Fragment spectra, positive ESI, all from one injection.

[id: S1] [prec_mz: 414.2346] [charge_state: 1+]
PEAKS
70.0645 0.20 [C4H8N+]
86.0958 0.07 [C5H12N+]
130.0497 0.08 [C5H8NO3+]
143.1180 0.09 [C7H15N2O+]
147.0765 0.20 [C5H11N2O3+]
244.1293 1.00 [C10H18N3O4+ (C8H14N2O2 lost)]
245.1321 0.10
414.2346 0.05 [precursor]
Likely formula C18H31N5O6 ([M+H]+, ion C18H32N5O6+). Retention 1.1 min.
Ranked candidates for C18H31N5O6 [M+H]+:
  CC(C)CC(NC(=O)CN)C(=O)N1CCCC1C(=O)NC(CCC(N)=O)C(=O)O (in silico), p=0.06
  CCC(C)C(NC(=O)CN)C(=O)N1CCCC1C(=O)NC(CCC(N)=O)C(=O)O (in silico), p=0.05
  other, p=0.89

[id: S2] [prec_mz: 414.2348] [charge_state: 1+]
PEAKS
70.0644 0.25 [C4H8N+]
72.0797 0.04
86.0965 0.10 [C5H12N+]
130.0499 0.07 [C5H8NO3+]
143.1182 0.10 [C7H15N2O+]
147.0768 0.24 [C5H11N2O3+]
213.1249 0.09
214.1262 0.09
219.1101 0.07
244.1294 1.00 [C10H18N3O4+ (C8H14N2O2 lost)]
245.1323 0.11
375.1407 0.04
377.1414 0.04
414.2348 0.05 [precursor]
Likely formula C18H31N5O6 ([M+H]+, ion C18H32N5O6+). Retention 1.1 min.
Ranked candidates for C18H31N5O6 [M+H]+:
  CC(C)CC(NC(=O)CN)C(=O)N1CCCC1C(=O)NC(CCC(N)=O)C(=O)O (in silico), p=0.06
  CCC(C)C(NC(=O)CN)C(=O)N1CCCC1C(=O)NC(CCC(N)=O)C(=O)O (in silico), p=0.05
  other, p=0.89

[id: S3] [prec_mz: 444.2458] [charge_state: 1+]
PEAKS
70.0640 0.17
86.0962 0.07 [C5H12N+]
130.0498 0.10 [C5H8NO3+]
147.0762 0.22 [C5H11N2O3+]
173.1283 0.12 [C8H17N2O2+]
244.1290 1.00 [C10H18N3O4+]
245.1329 0.09
444.2449 0.07 [precursor]
Likely formula C19H33N5O7 ([M+H]+, ion C19H34N5O7+). Retention 1.2 min.
Ranked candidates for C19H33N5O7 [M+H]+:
  CCC(C)C(NC(=O)C(N)CO)C(=O)N1CCCC1C(=O)NC(CCC(N)=O)C(=O)O (in silico), p=0.13
  CC(C)CC(NC(=O)C(N)CO)C(=O)N1CCCC1C(=O)NC(CCC(N)=O)C(=O)O (in silico), p=0.06
  other, p=0.81

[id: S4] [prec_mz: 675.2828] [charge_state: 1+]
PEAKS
70.0642 0.31 [C4H8N+]
72.0801 0.10 [C4H10N+]
116.0700 0.05 [C5H10NO2+]
157.0971 0.19 [C7H13N2O2+]
185.0920 0.31 [C8H13N2O3+]
199.0710 0.07 [C8H11N2O4+]
217.0817 0.16 [C8H13N2O5+]
227.0665 0.12
235.0922 0.39 [C8H15N2O6+]
245.0768 0.34 [C9H13N2O6+]
314.1345 0.04 [C13H20N3O6+]
332.1451 1.00 [C13H22N3O7+]
333.1478 0.16
675.2811 0.70 [precursor]
Composition C27H43N6O14+; not identified further. Class: Polypeptides. Retention 1.2 min.

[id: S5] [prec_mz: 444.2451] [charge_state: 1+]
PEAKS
70.0642 0.17 [C4H8N+]
86.0959 0.07 [C5H12N+]
130.0496 0.09 [C5H8NO3+]
147.0765 0.22 [C5H11N2O3+]
173.1281 0.10 [C8H17N2O2+]
227.1035 0.04
244.1287 1.00 [C10H18N3O4+]
245.1323 0.08
444.2443 0.06 [precursor]
Likely formula C19H33N5O7 ([M+H]+, ion C19H34N5O7+). Retention 1.3 min.
Ranked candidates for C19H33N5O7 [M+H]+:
  CCC(C)C(NC(=O)C(N)CO)C(=O)N1CCCC1C(=O)NC(CCC(N)=O)C(=O)O (in silico), p=0.13
  CC(C)CC(NC(=O)C(N)CO)C(=O)N1CCCC1C(=O)NC(CCC(N)=O)C(=O)O (in silico), p=0.06
  other, p=0.81

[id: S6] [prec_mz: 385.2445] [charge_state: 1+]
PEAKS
70.0643 0.36 [C4H8N+]
86.0960 0.11 [C5H12N+]
110.0707 0.10 [C5H8N3+]
127.0864 0.24 [C6H11N2O+]
155.0818 0.16 [C7H11N2O2+]
215.1389 1.00 [C10H19N2O3+ (C8H14N2O2 lost)]
216.1418 0.09
229.1557 0.05
272.1610 0.19 [C12H22N3O4+ (C6H11NO lost)]
385.2439 0.27 [precursor]
Likely formula C18H32N4O5 ([M+H]+, ion C18H33N4O5+). Retention 1.3 min.
Ranked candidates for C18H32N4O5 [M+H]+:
  CC(C)CC(N)C(=O)NCC(=O)N1CCCC1C(=O)NC(C(=O)O)C(C)C (in silico), p=0.11
  CCC(C)C(N)C(=O)NCC(=O)N1CCCC1C(=O)NC(C(=O)O)C(C)C (in silico), p=0.09
  other, p=0.80

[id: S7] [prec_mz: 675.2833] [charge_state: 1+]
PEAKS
70.0645 0.30 [C4H8N+]
72.0802 0.07 [C4H10N+]
157.0972 0.20 [C7H13N2O2+]
185.0924 0.31 [C8H13N2O3+]
199.0716 0.08
217.0821 0.16
227.0662 0.12 [C9H11N2O5+]
235.0924 0.34 [C8H15N2O6+]
245.0771 0.31
291.1467 0.05
314.1339 0.05 [C13H20N3O6+]
332.1449 1.00 [C13H22N3O7+]
333.1487 0.16
675.2817 0.75 [precursor]
Composition C27H43N6O14+; not identified further. Retention 1.3 min.

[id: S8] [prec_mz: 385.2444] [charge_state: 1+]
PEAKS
70.0644 0.38 [C4H8N+]
86.0956 0.12 [C5H12N+]
110.0715 0.08 [C5H8N3+]
127.0866 0.25 [C6H11N2O+]
155.0820 0.15 [C7H11N2O2+]
215.1394 1.00 [C10H19N2O3+ (C8H14N2O2 lost)]
216.1422 0.10
229.1543 0.05 [C11H21N2O3+ (C7H12N2O2 lost)]
268.1665 0.04
272.1606 0.18 [C12H22N3O4+ (C6H11NO lost)]
385.2447 0.25 [precursor]
Likely formula C18H32N4O5 ([M+H]+, ion C18H33N4O5+). Retention 1.3 min.
Ranked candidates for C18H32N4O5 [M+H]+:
  CC(C)CC(N)C(=O)NCC(=O)N1CCCC1C(=O)NC(C(=O)O)C(C)C (in silico), p=0.11
  CCC(C)C(N)C(=O)NCC(=O)N1CCCC1C(=O)NC(C(=O)O)C(C)C (in silico), p=0.09
  other, p=0.80

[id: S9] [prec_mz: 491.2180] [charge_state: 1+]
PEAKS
70.0645 0.20 [C4H8N+]
101.0232 0.06 [C4H5O3+]
116.0709 0.04 [C5H10NO2+]
120.0814 0.06 [C8H10N+]
171.0766 0.09 [C7H11N2O3+]
182.0444 0.27 [C8H8NO4+]
229.1548 1.00 [C11H21N2O3+]
230.1582 0.11
263.0699 0.15
263.1398 0.18 [C14H19N2O3+]
489.2524 0.04
491.2165 0.13 [precursor]
Likely formula C20H34N4O8S ([M+H]+, ion C20H35N4O8S+). Retention 1.4 min.

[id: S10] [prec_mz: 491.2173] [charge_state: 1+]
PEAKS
70.0646 0.36 [C4H8N+]
101.0236 0.09 [C4H5O3+]
116.0703 0.07 [C5H10NO2+]
120.0807 0.07 [C8H10N+]
136.0394 0.05 [C7H6NO2+]
171.0767 0.11 [C7H11N2O3+]
182.0449 0.38 [C8H8NO4+]
183.1498 0.05 [C10H19N2O+]
229.1551 1.00 [C11H21N2O3+]
230.1585 0.09
246.0437 0.05 [C9H12NO5S+]
263.0708 0.16 [C17H11O3+]
263.1395 0.15 [C14H19N2O3+]
491.2188 0.12 [precursor]
Likely formula C20H34N4O8S ([M+H]+, ion C20H35N4O8S+). Retention 1.4 min.

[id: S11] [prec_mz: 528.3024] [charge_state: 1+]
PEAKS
70.0644 0.43 [C4H8N+]
86.0962 0.12 [C5H12N+]
116.0709 0.07 [C5H10NO2+]
171.1131 0.08 [C8H15N2O2+]
183.1496 0.85 [C10H19N2O+]
184.1546 0.09
199.1109 0.06 [C14H15O+]
211.1446 0.27 [C11H19N2O2+]
217.1188 0.70 [C9H17N2O4+]
263.1389 0.05 [C14H19N2O3+]
291.1479 0.05
312.1919 0.23 [C15H26N3O4+]
318.1664 0.19 [C13H24N3O6+]
528.3018 1.00 [precursor]
Likely formula C24H41N5O8 ([M+H]+, ion C24H42N5O8+). Class: Polypeptides. Retention 1.5 min.
Ranked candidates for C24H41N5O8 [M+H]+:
  CCC(C)C(NC(=O)C1CCCN1)C(=O)NC(C(=O)N1CCCC1C(=O)NC(C(=O)O)C(C)O)C(C)O (in silico), p=0.07
  CC(C)CC(NC(=O)C1CCCN1)C(=O)NC(C(=O)N1CCCC1C(=O)NC(C(=O)O)C(C)O)C(C)O (in silico), p=0.03
  other, p=0.90

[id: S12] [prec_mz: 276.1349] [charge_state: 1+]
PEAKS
84.0437 0.23 [C4H6NO+ (C10H12N2O2 lost)]
103.0536 0.05 [C8H7+ (C6H11N3O3 lost)]
120.0808 1.00 [C8H10N+ (C6H8N2O3 lost)]
121.0840 0.07
147.0917 0.13 [C9H11N2+ (C5H7NO3 lost)]
186.0916 0.07 [C12H12NO+ (C2H6N2O2 lost)]
231.1129 0.22 [C13H15N2O2+ (CH3NO lost)]
259.1074 0.54 [C14H15N2O3+ (NH3 lost)]
260.1108 0.08
276.1328 0.05 [precursor]
Composition C14H18N3O3+; not identified further. Retention 1.5 min.
Ranked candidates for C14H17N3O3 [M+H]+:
  Cyclo(S-Phe-S-Gln), NC(=O)CCC1NC(=O)C(Cc2ccccc2)NC1=O, p=0.30
  other, p=0.70

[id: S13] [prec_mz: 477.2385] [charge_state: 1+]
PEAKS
70.0644 0.31 [C4H8N+]
120.0802 0.10 [C8H10N+]
150.0548 0.17 [C8H8NO2+]
151.0624 0.16 [C8H9NO2+•]
157.0969 0.15 [C7H13N2O2+]
168.0658 0.09 [C8H10NO3+]
214.0539 0.10
217.1182 0.24 [C9H17N2O4+]
229.1543 1.00 [C11H21N2O3+]
230.1573 0.12
249.0907 0.35
283.1039 0.10 [C11H15N4O5+ (C9H22O2S lost)]
377.2018 0.08
477.2361 0.25 [precursor]
Likely formula C20H36N4O7S ([M+H]+, ion C20H37N4O7S+). Retention 1.5 min.

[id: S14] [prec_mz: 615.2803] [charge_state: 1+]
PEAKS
70.0642 0.28 [C4H8N+]
84.0803 0.08 [C5H10N+]
129.1023 0.29 [C6H13N2O+]
150.0583 0.13 [C5H12NO2S+]
181.0975 0.08 [C9H13N2O2+]
209.0925 0.10 [C10H13N2O3+]
222.1243 0.11 [C11H16N3O2+]
240.1348 0.18 [C11H18N3O3+]
247.1115 0.80
248.1148 0.10
286.1396 0.07 [C12H20N3O5+]
351.1671 0.07
369.1776 0.10 [C16H25N4O6+]
615.2800 1.00 [precursor]
Likely formula C26H42N6O9S ([M+H]+, ion C26H43N6O9S+). Retention 1.5 min.
Ranked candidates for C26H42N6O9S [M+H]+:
  CSCCC(NC(=O)C1CCCN1C(=O)C(CCC(=O)O)NC(=O)C(CCCCN)NC(=O)C1CCC(=O)N1)C(=O)O (in silico), p=0.21
  other, p=0.79

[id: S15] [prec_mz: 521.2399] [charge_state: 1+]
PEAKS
70.0648 0.08 [C4H8N+]
107.0496 0.05 [C7H7O+]
116.0701 0.24 [C5H10NO2+]
120.0806 0.24 [C8H10N+]
136.0755 0.12 [C8H10NO+]
155.0814 0.05 [C7H11N2O2+]
261.1242 1.00 [C14H17N2O3+]
262.1270 0.12
263.1395 0.58 [C14H19N2O3+]
264.1443 0.05
Composition C28H33N4O6+; not identified further. Class: Carboxylic acids and derivatives. Retention 1.8 min.

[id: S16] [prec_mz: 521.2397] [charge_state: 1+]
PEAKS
70.0647 0.06 [C4H8N+]
107.0489 0.04 [C7H7O+]
116.0701 0.27 [C5H10NO2+]
120.0808 0.21 [C8H10N+]
136.0757 0.11 [C8H10NO+]
155.0816 0.05 [C7H11N2O2+]
261.1241 1.00 [C14H17N2O3+]
262.1270 0.15
263.1388 0.58 [C14H19N2O3+]
Composition C28H33N4O6+; not identified further. Retention 1.8 min.

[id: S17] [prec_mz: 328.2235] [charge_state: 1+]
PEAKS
70.0645 0.13 [C4H8N+]
72.0804 0.24 [C4H10N+]
86.0964 0.59 [C5H12N+]
116.0705 1.00 [C5H10NO2+]
117.0735 0.06
185.1649 0.62 [C10H21N2O+ (C6H9NO3 lost)]
186.1676 0.08
213.1602 0.55 [C11H21N2O2+ (C5H9NO2 lost)]
214.1623 0.06
Composition C16H30N3O4+; not identified further. Possibly formed in the source. Retention 1.9 min.

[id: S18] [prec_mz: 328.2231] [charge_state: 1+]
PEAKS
70.0644 0.11 [C4H8N+]
72.0802 0.28 [C4H10N+]
86.0961 0.64 [C5H12N+]
116.0707 1.00 [C5H10NO2+]
117.0739 0.05
185.1656 0.52 [C10H21N2O+ (C6H9NO3 lost)]
186.1675 0.05
213.1597 0.46 [C11H21N2O2+ (C5H9NO2 lost)]
214.1626 0.04
Composition C16H30N3O4+; not identified further. Possibly formed in the source. Retention 1.9 min.

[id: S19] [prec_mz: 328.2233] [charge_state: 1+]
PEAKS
70.0647 0.13 [C4H8N+]
72.0802 0.26 [C4H10N+]
86.0962 0.73 [C5H12N+]
116.0706 1.00 [C5H10NO2+]
117.0745 0.05
185.1652 0.56 [C10H21N2O+ (C6H9NO3 lost)]
186.1690 0.07
213.1601 0.46 [C11H21N2O2+ (C5H9NO2 lost)]
214.1622 0.05
Composition C16H30N3O4+; not identified further. Possibly formed in the source. Retention 1.9 min.

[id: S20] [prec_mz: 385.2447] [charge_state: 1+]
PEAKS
70.0644 0.70 [C4H8N+]
84.0439 0.06 [C4H6NO+]
86.0960 0.18 [C5H12N+]
101.0704 0.07 [C4H9N2O+]
110.0713 0.20 [C5H8N3+]
127.0867 0.42 [C6H11N2O+]
155.0826 0.23
169.1341 0.05 [C9H17N2O+]
215.1390 1.00 [C10H19N2O3+ (C8H14N2O2 lost)]
216.1421 0.12
217.1184 0.06 [C9H17N2O4+ (C9H16N2O lost)]
266.1258 0.07
272.1613 0.16
385.2445 0.23 [precursor]
Likely formula C18H32N4O5 ([M+H]+, ion C18H33N4O5+). Retention 2.0 min.

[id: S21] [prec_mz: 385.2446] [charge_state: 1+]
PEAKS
70.0646 0.68 [C4H8N+]
84.0440 0.12 [C4H6NO+]
86.0963 0.15 [C5H12N+]
101.0709 0.09 [C4H9N2O+]
110.0713 0.44 [C5H8N3+]
127.0865 0.25 [C6H11N2O+]
155.0883 0.25
215.1392 1.00 [C10H19N2O3+ (C8H14N2O2 lost)]
216.1427 0.09
217.1179 0.08 [C9H17N2O4+ (C9H16N2O lost)]
266.1252 0.10 [C13H18N2O4+•]
272.1608 0.20 [C12H22N3O4+ (C6H11NO lost)]
378.8666 0.06
385.2442 0.28 [precursor]
Likely formula C18H32N4O5 ([M+H]+, ion C18H33N4O5+). Retention 2.0 min.

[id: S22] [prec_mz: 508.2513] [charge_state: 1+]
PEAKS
86.0960 0.15 [C5H12N+]
110.0711 1.00 [C5H8N3+]
111.0738 0.06
209.1037 0.05 [C9H13N4O2+]
227.1145 0.15 [C9H15N4O3+]
508.2517 0.74 [precursor]
Composition C22H34N7O7+; not identified further. Class: Polypeptides. Retention 2.1 min.

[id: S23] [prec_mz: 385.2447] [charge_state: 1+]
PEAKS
70.0646 0.85 [C4H8N+]
84.0442 0.17 [C4H6NO+]
86.0963 0.14 [C5H12N+]
101.0708 0.10 [C4H9N2O+]
110.0711 0.48 [C5H8N3+]
127.0868 0.24 [C6H11N2O+]
155.0895 0.26
215.1392 1.00 [C10H19N2O3+ (C8H14N2O2 lost)]
216.1427 0.12
217.1201 0.13
244.1664 0.16
266.1253 0.13 [C13H18N2O4+•]
272.1615 0.22
385.2451 0.28 [precursor]
Likely formula C18H32N4O5 ([M+H]+, ion C18H33N4O5+). Class: Polypeptides. Retention 2.3 min.
Ranked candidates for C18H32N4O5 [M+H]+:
  CC(C)CC(N)C(=O)NCC(=O)N1CCCC1C(=O)NC(C(=O)O)C(C)C (in silico), p=0.08
  CCC(C)C(N)C(=O)NCC(=O)N1CCCC1C(=O)NC(C(=O)O)C(C)C (in silico), p=0.04
  other, p=0.88

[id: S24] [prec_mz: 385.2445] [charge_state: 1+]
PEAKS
70.0645 0.54 [C4H8N+]
84.0443 0.08 [C4H6NO+]
86.0961 0.12 [C5H12N+]
101.0706 0.05 [C4H9N2O+]
110.0711 0.23 [C5H8N3+]
127.0867 0.28 [C6H11N2O+]
155.0835 0.18
169.1336 0.05 [C9H17N2O+]
215.1394 1.00 [C10H19N2O3+ (C8H14N2O2 lost)]
216.1421 0.11
244.1654 0.04 [C11H22N3O3+ (C7H11NO2 lost)]
266.1261 0.05
272.1609 0.22 [C12H22N3O4+ (C6H11NO lost)]
385.2449 0.28 [precursor]
Likely formula C18H32N4O5 ([M+H]+, ion C18H33N4O5+). Retention 2.3 min.

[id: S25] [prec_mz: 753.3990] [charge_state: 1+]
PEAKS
86.0595 0.12 [C4H8NO+]
88.0751 0.08 [C4H10NO+]
105.1023 0.17 [C4H13N2O+]
113.0698 0.06
114.0554 0.05 [C5H8NO2+]
131.0817 0.11 [C5H11N2O2+]
244.0933 0.05 [C10H10N7O+]
245.1595 0.05
263.1725 0.10 [C11H19N8+]
332.1934 0.05 [C14H22N9O+]
350.2039 0.10 [C14H24N9O2+]
359.1191 0.06 [C22H16FN2O2+]
481.2245 0.11
753.3974 1.00 [precursor]
Formula only (level 4): C40H49FN10O4, [M+H]+. Retention 2.4 min.

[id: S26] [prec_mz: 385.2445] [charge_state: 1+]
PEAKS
70.0645 0.38 [C4H8N+]
86.0964 0.10 [C5H12N+]
110.0712 0.13 [C5H8N3+]
127.0864 0.26 [C6H11N2O+]
155.0826 0.16
215.1393 1.00 [C10H19N2O3+ (C8H14N2O2 lost)]
216.1424 0.10
272.1608 0.21 [C12H22N3O4+ (C6H11NO lost)]
385.2456 0.28 [precursor]
Likely formula C18H32N4O5 ([M+H]+, ion C18H33N4O5+). Retention 2.5 min.
Ranked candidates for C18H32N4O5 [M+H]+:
  CC(C)CC(N)C(=O)NCC(=O)N1CCCC1C(=O)NC(C(=O)O)C(C)C (in silico), p=0.11
  CCC(C)C(N)C(=O)NCC(=O)N1CCCC1C(=O)NC(C(=O)O)C(C)C (in silico), p=0.09
  other, p=0.80

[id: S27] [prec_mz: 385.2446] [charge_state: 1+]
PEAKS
70.0646 0.49 [C4H8N+]
86.0961 0.13 [C5H12N+]
110.0712 0.10 [C5H8N3+]
127.0866 0.34 [C6H11N2O+]
155.0823 0.19 [C7H11N2O2+]
169.1343 0.05 [C9H17N2O+]
215.1393 1.00 [C10H19N2O3+ (C8H14N2O2 lost)]
216.1424 0.10
268.1651 0.04 [C13H22N3O3+ (C5H11NO2 lost)]
272.1613 0.21
385.2448 0.27 [precursor]
Likely formula C18H32N4O5 ([M+H]+, ion C18H33N4O5+). Retention 2.5 min.
Ranked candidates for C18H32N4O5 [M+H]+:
  CC(C)CC(N)C(=O)NCC(=O)N1CCCC1C(=O)NC(C(=O)O)C(C)C (in silico), p=0.11
  CCC(C)C(N)C(=O)NCC(=O)N1CCCC1C(=O)NC(C(=O)O)C(C)C (in silico), p=0.09
  other, p=0.80

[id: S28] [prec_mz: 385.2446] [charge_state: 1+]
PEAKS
70.0645 0.43 [C4H8N+]
86.0959 0.13 [C5H12N+]
110.0714 0.12 [C5H8N3+]
127.0865 0.24 [C6H11N2O+]
155.0829 0.14
215.1393 1.00 [C10H19N2O3+ (C8H14N2O2 lost)]
216.1429 0.09
272.1602 0.21 [C12H22N3O4+ (C6H11NO lost)]
385.2438 0.27 [precursor]
Likely formula C18H32N4O5 ([M+H]+, ion C18H33N4O5+). Class: Polypeptides. Retention 2.5 min.

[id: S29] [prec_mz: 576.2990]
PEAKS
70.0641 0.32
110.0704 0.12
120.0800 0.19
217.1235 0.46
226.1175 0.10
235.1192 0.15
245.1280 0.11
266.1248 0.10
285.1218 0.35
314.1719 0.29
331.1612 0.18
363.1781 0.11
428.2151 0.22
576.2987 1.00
No confident match or formula. Retention 2.6 min.

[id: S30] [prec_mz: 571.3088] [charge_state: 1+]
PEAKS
70.0642 0.18 [C4H8N+]
86.0964 0.04 [C5H12N+]
197.1276 0.06 [C10H17N2O2+]
213.0885 0.06 [C10H9N6+]
215.1393 0.32 [C10H19N2O3+]
230.1141 1.00 [C9H16N3O4+]
231.1172 0.08
243.1357 0.09 [C12H15N6+]
291.1461 0.04
571.3077 0.16 [precursor]
Composition C25H43N6O9+; not identified further. Retention 2.7 min.

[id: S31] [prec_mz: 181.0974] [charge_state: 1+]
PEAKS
70.0647 0.13 [C4H8N+ (C5H5NO2 lost)]
125.0713 0.33 [C6H9N2O+ (C3H4O lost)]
127.1237 0.05
155.1171 0.13
181.0973 1.00 [precursor]
Composition C9H13N2O2+; not identified further. Retention 2.7 min.

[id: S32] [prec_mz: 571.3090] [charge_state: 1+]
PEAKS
70.0644 0.17 [C4H8N+]
72.0805 0.06 [C4H10N+]
86.0965 0.06 [C5H12N+]
133.0614 0.04 [C4H9N2O3+]
197.1288 0.05 [C10H17N2O2+]
213.0885 0.06 [C10H9N6+]
215.1394 0.38 [C10H19N2O3+]
230.1139 1.00 [C9H16N3O4+]
231.1160 0.13
243.1350 0.09 [C12H15N6+]
291.1466 0.06
329.1834 0.06
571.3088 0.20 [precursor]
Likely formula C25H42N6O9 ([M+H]+, ion C25H43N6O9+). Retention 2.7 min.
Ranked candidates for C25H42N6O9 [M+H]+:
  CCC(C)C(NC(=O)C(N)CCC(=O)O)C(=O)NC(C(=O)N1CCCC1C(=O)NC(CC(N)=O)C(=O)O)C(C)C, p=0.44
  CCC(C)C(NC(=O)CCC(N)C(=O)O)C(=O)NC(C(=O)N1CCCC1C(=O)NC(CC(N)=O)C(=O)O)C(C)C (in silico), p=0.03
  other, p=0.53

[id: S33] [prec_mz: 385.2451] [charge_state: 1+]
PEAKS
70.0645 0.40 [C4H8N+]
86.0961 0.12 [C5H12N+]
110.0717 0.10 [C5H8N3+]
127.0868 0.24 [C6H11N2O+]
155.0827 0.16
215.1394 1.00 [C10H19N2O3+ (C8H14N2O2 lost)]
216.1430 0.10
272.1610 0.21 [C12H22N3O4+ (C6H11NO lost)]
385.2451 0.28 [precursor]
Likely formula C18H32N4O5 ([M+H]+, ion C18H33N4O5+). Retention 2.7 min.
Ranked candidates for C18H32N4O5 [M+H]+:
  CC(C)CC(N)C(=O)NCC(=O)N1CCCC1C(=O)NC(C(=O)O)C(C)C (in silico), p=0.11
  CCC(C)C(N)C(=O)NCC(=O)N1CCCC1C(=O)NC(C(=O)O)C(C)C (in silico), p=0.09
  other, p=0.80

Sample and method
Source: Burkholderia
Acquired on: impact
Extract: solid-phase extraction
Time: 24 h
Medium: LB
Strain: Burkholderia dolosa AU0645
Title: Burkholderia trimethoprim LB
Tags: Burkholderia, Trimethoprim
MassIVE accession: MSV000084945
